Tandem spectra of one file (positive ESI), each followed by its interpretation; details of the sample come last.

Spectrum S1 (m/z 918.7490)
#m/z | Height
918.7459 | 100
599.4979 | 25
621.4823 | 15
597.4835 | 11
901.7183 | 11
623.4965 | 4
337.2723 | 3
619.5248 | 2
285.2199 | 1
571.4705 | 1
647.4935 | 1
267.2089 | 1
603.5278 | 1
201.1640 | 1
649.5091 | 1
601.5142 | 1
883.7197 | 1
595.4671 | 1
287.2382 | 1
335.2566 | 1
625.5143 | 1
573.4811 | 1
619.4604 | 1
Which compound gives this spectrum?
Precursor ion composition C59H100NO6+; no structure assigned. Eluted at 9.8 min.

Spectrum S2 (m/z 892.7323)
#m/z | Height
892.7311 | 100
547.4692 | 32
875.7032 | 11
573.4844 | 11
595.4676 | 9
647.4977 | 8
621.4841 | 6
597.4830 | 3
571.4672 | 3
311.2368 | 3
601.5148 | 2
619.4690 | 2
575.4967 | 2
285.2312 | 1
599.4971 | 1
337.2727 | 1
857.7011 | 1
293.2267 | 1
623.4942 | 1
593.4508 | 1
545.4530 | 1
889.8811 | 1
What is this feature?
Main product ions: 621.4841 C41H65O4+, 573.4844 C37H65O4+, 547.4692 C35H63O4+, 311.2368 C22H31O+. Precursor ion composition C57H98NO6+; no structure assigned. Eluted at 9.9 min.

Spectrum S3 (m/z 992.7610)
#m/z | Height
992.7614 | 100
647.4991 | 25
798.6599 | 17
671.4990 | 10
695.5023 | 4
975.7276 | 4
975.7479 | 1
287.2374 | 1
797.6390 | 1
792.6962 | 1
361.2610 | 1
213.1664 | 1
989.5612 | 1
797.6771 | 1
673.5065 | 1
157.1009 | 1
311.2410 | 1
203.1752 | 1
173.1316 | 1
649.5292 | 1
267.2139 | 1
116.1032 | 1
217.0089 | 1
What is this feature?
The ion is best explained as C65H102NO6+. Eluted at 9.9 min.

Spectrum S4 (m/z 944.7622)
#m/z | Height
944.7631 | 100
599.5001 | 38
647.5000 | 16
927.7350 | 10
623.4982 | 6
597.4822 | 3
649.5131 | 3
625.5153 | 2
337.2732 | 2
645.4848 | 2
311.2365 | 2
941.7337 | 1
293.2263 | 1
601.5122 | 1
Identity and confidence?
The ion is C61H102NO6+. Class: Glycerolipids. Confidence 1.00. Eluted at 10.0 min.

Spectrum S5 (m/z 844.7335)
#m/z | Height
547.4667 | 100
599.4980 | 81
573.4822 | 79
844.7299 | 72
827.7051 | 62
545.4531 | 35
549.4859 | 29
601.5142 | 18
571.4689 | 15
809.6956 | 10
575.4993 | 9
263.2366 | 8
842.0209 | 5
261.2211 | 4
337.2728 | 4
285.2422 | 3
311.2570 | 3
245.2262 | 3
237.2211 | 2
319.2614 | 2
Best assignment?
Fragment formulas: 549.4859 C35H65O4+, 545.4531 C35H61O4+. Precursor ion composition C53H98NO6+; no structure assigned. Eluted at 10.0 min.

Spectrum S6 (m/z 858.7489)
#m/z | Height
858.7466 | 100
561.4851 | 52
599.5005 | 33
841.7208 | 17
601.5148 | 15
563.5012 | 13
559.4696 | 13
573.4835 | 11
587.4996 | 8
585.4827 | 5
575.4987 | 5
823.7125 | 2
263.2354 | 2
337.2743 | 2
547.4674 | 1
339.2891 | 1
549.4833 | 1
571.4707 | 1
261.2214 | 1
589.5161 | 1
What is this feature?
Main product ions: 599.5005 C39H67O4+, 563.5012 C36H67O4+, 561.4851 C36H65O4+, 559.4696 C36H63O4+. Precursor ion composition C54H100NO6+; no structure assigned. Eluted at 10.2 min.

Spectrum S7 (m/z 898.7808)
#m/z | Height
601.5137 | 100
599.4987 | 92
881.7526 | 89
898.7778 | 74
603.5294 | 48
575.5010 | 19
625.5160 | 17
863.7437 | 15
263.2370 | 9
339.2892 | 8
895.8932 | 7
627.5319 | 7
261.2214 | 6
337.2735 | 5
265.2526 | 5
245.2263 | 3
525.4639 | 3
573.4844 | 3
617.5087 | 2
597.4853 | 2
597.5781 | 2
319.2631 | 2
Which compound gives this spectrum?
The ion is best explained as C57H104NO6+. Eluted at 10.3 min.

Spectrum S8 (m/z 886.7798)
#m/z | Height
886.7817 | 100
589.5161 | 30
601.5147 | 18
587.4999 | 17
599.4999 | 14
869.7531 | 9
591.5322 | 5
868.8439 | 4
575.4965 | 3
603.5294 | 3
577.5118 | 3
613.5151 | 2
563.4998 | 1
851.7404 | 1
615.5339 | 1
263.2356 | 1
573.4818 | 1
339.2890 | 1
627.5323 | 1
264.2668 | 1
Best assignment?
Main product ions: 599.4999 C39H67O4+, 589.5161 C38H69O4+, 587.4999 C38H67O4+. The ion is C56H104NO6+. Class: Glycerolipids. Confidence 1.00. Eluted at 10.4 min.

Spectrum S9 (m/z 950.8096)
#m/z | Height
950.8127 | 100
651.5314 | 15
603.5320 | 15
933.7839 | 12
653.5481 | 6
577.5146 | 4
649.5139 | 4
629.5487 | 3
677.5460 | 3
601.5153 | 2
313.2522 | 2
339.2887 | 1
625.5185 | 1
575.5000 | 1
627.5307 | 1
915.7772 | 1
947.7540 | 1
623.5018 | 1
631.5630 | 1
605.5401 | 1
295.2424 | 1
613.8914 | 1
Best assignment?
The ion is C61H108NO6+. Class: Glycerolipids. Confidence 1.00. Eluted at 10.5 min.

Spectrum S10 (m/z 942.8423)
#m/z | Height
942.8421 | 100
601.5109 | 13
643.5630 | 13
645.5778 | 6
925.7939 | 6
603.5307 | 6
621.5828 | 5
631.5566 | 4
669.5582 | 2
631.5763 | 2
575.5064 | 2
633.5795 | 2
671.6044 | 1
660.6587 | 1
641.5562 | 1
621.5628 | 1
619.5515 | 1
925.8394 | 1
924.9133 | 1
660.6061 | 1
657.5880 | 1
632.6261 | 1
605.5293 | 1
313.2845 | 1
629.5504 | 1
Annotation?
Assigned ions: 645.5778 C42H77O4+, 643.5630 C42H75O4+, 621.5828 C40H77O4+, 603.5307 C39H71O4+. The ion is C60H112NO6+. Class: Glycerolipids. Confidence 0.99. Eluted at 10.9 min.

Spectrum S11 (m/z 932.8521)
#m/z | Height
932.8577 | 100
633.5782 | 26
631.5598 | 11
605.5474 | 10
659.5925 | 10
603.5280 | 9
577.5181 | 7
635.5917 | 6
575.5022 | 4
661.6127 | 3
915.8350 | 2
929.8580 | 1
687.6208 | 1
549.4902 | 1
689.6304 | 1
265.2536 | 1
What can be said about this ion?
Best ion formula, uncertain: C59H114NO6+. Eluted at 11.2 min.

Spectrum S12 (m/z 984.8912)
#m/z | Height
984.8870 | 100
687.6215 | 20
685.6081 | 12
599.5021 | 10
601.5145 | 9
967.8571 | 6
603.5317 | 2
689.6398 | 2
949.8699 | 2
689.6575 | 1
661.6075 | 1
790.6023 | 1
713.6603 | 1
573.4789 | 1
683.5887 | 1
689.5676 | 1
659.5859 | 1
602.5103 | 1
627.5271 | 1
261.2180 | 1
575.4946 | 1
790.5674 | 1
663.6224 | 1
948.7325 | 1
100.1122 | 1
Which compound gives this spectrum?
The ion is best explained as C63H118NO6+. Eluted at 11.2 min.

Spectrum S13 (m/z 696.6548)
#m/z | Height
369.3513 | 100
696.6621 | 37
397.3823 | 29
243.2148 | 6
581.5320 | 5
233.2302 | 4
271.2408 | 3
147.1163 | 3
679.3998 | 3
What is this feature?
Fragments: 581.5320 C40H69O2+, 397.3823 C29H49+, 369.3513 C27H45+. [M+NH4]+ of C47H82O2: SE 29:1/18:1, CCCCCCCCC=CCCCCCCCC(=O)OC1CCC2(C)C(=CCC3C2CCC2(C)C(C(C)CCC(CC)C(C)C)CCC32)C1, or an isomer much like it. Class: Steroids and steroid derivatives. Confidence 0.94. Eluted at 11.3 min.
Candidates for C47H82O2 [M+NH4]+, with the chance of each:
  SE 29:1/18:1, CCCCCCCCC=CCCCCCCCC(=O)OC1CCC2(C)C(=CCC3C2CCC2(C)C(C(C)CCC(CC)C(C)C)CCC32)C1 (28%)
  something else (72%)

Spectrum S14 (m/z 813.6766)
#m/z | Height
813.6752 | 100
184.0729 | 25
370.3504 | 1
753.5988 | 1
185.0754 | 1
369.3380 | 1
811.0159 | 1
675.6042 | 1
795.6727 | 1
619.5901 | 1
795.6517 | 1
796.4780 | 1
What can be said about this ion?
Lipid: SM 42:2;O2 (C47H93N2O6P, [M+H]+). Eluted at 11.4 min.

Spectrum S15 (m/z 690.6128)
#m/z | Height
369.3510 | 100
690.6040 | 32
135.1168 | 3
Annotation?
Lipid: CE 20:4 (C47H76O2, [M+NH4]+). Eluted at 12.9 min.

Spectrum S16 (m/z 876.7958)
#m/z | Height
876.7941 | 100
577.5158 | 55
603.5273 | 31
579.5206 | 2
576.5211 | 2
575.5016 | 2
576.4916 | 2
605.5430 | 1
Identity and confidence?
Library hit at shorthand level: TG 52:2 | C55H102O6 | [M+NH4]+. Only the total of carbons and double bonds is known. Class: triacylglycerol. Eluted at 15.9 min.

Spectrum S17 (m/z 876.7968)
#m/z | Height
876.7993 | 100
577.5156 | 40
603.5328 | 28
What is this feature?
Best ion formula, uncertain: C55H106NO6+. Eluted at 17.7 min.

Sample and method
Sample origin: Homo sapiens
Sample: material: serum; method: positive mode; time: 3 months; clinical group: stopped therapy within 6 months due to arthralgia; treatment: aromatase inhibitor therapy
Data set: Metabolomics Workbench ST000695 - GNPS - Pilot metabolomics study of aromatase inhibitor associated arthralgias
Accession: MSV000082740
